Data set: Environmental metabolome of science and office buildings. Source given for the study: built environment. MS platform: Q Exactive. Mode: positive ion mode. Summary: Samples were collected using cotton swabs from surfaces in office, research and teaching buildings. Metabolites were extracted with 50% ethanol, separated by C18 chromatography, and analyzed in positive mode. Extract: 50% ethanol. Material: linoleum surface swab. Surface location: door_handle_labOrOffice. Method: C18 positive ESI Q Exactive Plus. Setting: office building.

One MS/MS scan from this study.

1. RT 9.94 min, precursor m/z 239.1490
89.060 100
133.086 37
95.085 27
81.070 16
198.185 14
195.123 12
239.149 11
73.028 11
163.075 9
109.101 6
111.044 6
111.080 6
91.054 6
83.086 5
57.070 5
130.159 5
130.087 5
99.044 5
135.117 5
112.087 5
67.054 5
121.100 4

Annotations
1 (239.1490): The ion is C10H23O6+. Class: Organooxygen compounds. May be an in-source fragment.
Annotated peaks: m/z 239.149 C10H23O6+ precursor; m/z 195.123 C8H19O5+ loss of C2H4O; m/z 133.086 C6H13O3+; m/z 121.100 C9H13+; m/z 111.080 C7H11O+; m/z 111.044 C6H7O2+; m/z 109.101 C8H13+; m/z 99.044 C5H7O2+; m/z 95.085 C7H11+; m/z 91.054 C7H7+; m/z 89.060 C4H9O2+; m/z 83.086 C6H11+; m/z 81.070 C6H9+; m/z 73.028 C3H5O2+; m/z 67.054 C5H7+; m/z 57.070 C4H9+
